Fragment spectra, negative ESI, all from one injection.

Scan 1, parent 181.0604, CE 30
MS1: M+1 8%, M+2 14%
59.012:71 66.033:575(C4H4N-) 71.012:108(C3H3O2-) 88.039:1000(C3H6NO2-) 114.018:625(C4H4NO3-) 118.092:50 137.059:207 137.070:907(C7H9N2O-) 181.060:388(precursor)
Assignment: Ion C8H9N2O3-, likely [M-H]- of C8H10N2O3; structure open. Retention time: 3.1 min.
Chance of each structure for C8H10N2O3 [M-H]-: 2-(1H-pyrrole-2-carbonylamino)propanoic acid, CC(NC(=O)c1ccc[nH]1)C(=O)O: 6%; 2-(1H-pyrrole-3-carbonylamino)propanoic acid, CC(NC(=O)c1cc[nH]c1)C(=O)O (in silico): 4%; something else: 90%

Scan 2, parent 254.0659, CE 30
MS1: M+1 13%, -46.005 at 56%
62.060:18 124.039:190(C6H6NO2-) 125.023:37(C6H5O3-) 128.033:255(C5H6NO3-) 174.054:21(C10H8NO2-) 182.081:134(C9H12NO3-) 210.076:246(C10H12NO4-) 254.066:1000(precursor)
Assignment: Composition C11H12NO6-; not identified further. Class: Carboxylic acids and derivatives. Retention time: 3.0 min.

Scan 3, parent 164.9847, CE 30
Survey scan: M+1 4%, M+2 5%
80.964:1000(HO3S-) 121.028:201 164.985:461(precursor)
Assignment: Ion C4H5O5S-, likely [M-H]- of C4H6O5S; structure open. Retention time: 3.1 min.
Chance of each structure for C4H6O5S [M-H]-: 5-oxooxolane-3-sulfonic acid, O=C1CC(S(=O)(=O)O)CO1: 20%; 5-oxooxolane-2-sulfonic acid, O=C1CCC(S(=O)(=O)O)O1: 10%; 2-oxooxolane-3-sulfonic acid, O=C1OCCC1S(=O)(=O)O: 4%; something else: 66%

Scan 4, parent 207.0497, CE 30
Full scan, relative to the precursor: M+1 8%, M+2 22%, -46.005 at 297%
59.012:187(C2H3O2-) 85.028:195(C4H5O2-) 159.878:167 161.044:1000(C6H9O5-)
Assignment: Composition C7H11O7-; not identified further. Retention time: 3.1 min.

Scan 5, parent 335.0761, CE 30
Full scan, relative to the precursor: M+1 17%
93.033:78(C6H5O-) 133.028:23 135.043:197(C8H7O2-) 137.023:24 161.023:1000(C9H5O3-) 173.044:140(C7H9O5-) 179.034:164(C9H7O4-) 335.076:790(precursor)
Assignment: Ion C16H15O8-, likely [M-H]- of C16H16O8; structure open. Retention time: 3.1 min.
Chance of each structure for C16H16O8 [M-H]-: 3-Caffeoylquinic acid lactone, O=C(C=Cc1ccc(O)c(O)c1)OC1CC2(O)CC(OC2=O)C1O: 10%; 4-Caffeoyl-1,5-quinide, O=C(C=Cc1ccc(O)c(O)c1)OC1C(O)CC2(O)CC1OC2=O: 9%; 4-o-caffeoylshikimic acid, O=C(C=Cc1ccc(O)c(O)c1)OC1C(O)C=C(C(=O)O)CC1O: 4%; Dactylifric acid, O=C(C=Cc1ccc(O)c(O)c1)OC1C=C(C(=O)O)CC(O)C1O: 4%; O=C(C=Cc1ccc(O)c(O)c1)OC1CC2(O)CC(O)C1OC2=O: 3%; something else: 70%

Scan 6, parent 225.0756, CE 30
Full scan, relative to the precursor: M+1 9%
59.012:29 95.048:22(C6H7O-) 109.064:31(C7H9O-) 125.059:42(C7H9O2-) 137.059:74(C8H9O2-) 151.075:108(C9H11O2-) 163.074:23(C10H11O2-) 165.018:72(C8H5O4-) 167.070:30(C9H11O3-) 169.049:128(C8H9O4-) 181.085:106(C10H13O3-) 183.028:72(C8H7O5-) 183.065:182(C9H11O4-) 225.076:1000(precursor)
Assignment: Composition C11H13O5-; not identified further. Retention time: 3.1 min.

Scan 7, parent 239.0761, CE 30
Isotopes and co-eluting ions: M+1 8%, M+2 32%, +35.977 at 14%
89.023:121(C3H5O3-) 132.970:152 161.044:1000(C6H9O5-) 177.001:172(C5H5O7-) 194.905:136
Assignment: Composition C8H15O8-; not identified further. Retention time: 3.1 min.
Chance of each structure: methyl 2-deoxy-d-gluconate, COC(=O)CC(O)C(O)C(O)CO as [M+HCOO]-: 12%; 2,3,4,5,6-pentahydroxy-2,5-bis(hydroxymethyl)hexanal, O=CC(O)(CO)C(O)C(O)C(O)(CO)CO as [M-H]-: 7%; something else: 81%

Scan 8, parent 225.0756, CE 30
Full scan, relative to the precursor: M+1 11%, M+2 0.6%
59.012:49 95.048:50(C6H7O-) 125.059:90(C7H9O2-) 137.060:73(C8H9O2-) 139.038:38(C7H7O3-) 151.075:129(C9H11O2-) 163.075:39(C10H11O2-) 165.018:93(C8H5O4-) 167.070:19(C9H11O3-) 169.049:111(C8H9O4-) 181.086:100(C10H13O3-) 183.028:77(C8H7O5-) 183.065:241(C9H11O4-) 225.076:1000(precursor)
Assignment: Ion C11H13O5-, likely [M-H]- of C11H14O5; structure open. Retention time: 3.1 min.

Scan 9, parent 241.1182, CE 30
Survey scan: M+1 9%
59.012:95 63.005:37 71.012:104(C3H3O2-) 116.074:39 133.132:47 153.091:75(C9H13O2-) 155.080:56(C7H11N2O2-) 163.095:42(C7H15O4-) 169.096:179(C8H13N2O2-) 181.097:356(C9H13N2O2-) 197.128:601(C10H17N2O2-) 201.023:139 223.128:59 241.118:1000(precursor)
Assignment: Composition C11H17N2O4-; not identified further. Retention time: 3.1 min.

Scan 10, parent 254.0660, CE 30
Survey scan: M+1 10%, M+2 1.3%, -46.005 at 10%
124.039:60(C6H6NO2-) 125.023:43(C6H5O3-) 128.034:273(C5H6NO3-) 168.066:11 182.081:109(C9H12NO3-) 192.064:19(C10H10NO3-) 210.076:215(C10H12NO4-) 226.069:16(C10H12NO5-) 254.066:1000(precursor)
Assignment: Composition C11H12NO6-; not identified further. Retention time: 3.1 min.

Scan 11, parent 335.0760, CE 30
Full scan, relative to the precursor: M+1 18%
67.989:23 135.044:218(C8H7O2-) 155.034:24 161.023:1000(C9H5O3-) 173.044:144(C7H9O5-) 179.033:169(C9H7O4-) 335.076:646(precursor)
Assignment: Ion C16H15O8-, likely [M-H]- of C16H16O8; structure open. Retention time: 3.1 min.
Chance of each structure for C16H16O8 [M-H]-: 3-Caffeoylquinic acid lactone, O=C(C=Cc1ccc(O)c(O)c1)OC1CC2(O)CC(OC2=O)C1O: 10%; 4-Caffeoyl-1,5-quinide, O=C(C=Cc1ccc(O)c(O)c1)OC1C(O)CC2(O)CC1OC2=O: 9%; 4-o-caffeoylshikimic acid, O=C(C=Cc1ccc(O)c(O)c1)OC1C(O)C=C(C(=O)O)CC1O: 4%; Dactylifric acid, O=C(C=Cc1ccc(O)c(O)c1)OC1C=C(C(=O)O)CC(O)C1O: 4%; O=C(C=Cc1ccc(O)c(O)c1)OC1CC2(O)CC(O)C1OC2=O: 3%; something else: 70%

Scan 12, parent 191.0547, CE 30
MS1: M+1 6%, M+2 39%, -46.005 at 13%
59.975:15 71.012:18(C3H3O2-) 76.092:15 85.028:113(C4H5O2-) 87.007:67(C3H3O3-) 111.007:152(C5H3O3-) 115.919:18 117.035:68 117.880:14 191.054:1000(precursor)
Assignment: Composition C7H11O6-; not identified further. Retention time: 3.1 min.

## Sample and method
Species: Homo sapiens
Mass spectrometer: Thermo Q Exactive Plus Orbitrap
Preparation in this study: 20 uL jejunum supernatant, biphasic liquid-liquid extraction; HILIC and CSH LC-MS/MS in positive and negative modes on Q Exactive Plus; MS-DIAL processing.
Run details: method: HILIC, negative mode; material: jejunum lumen supernatant; time: time point 14; factor: Time point 14
Dataset: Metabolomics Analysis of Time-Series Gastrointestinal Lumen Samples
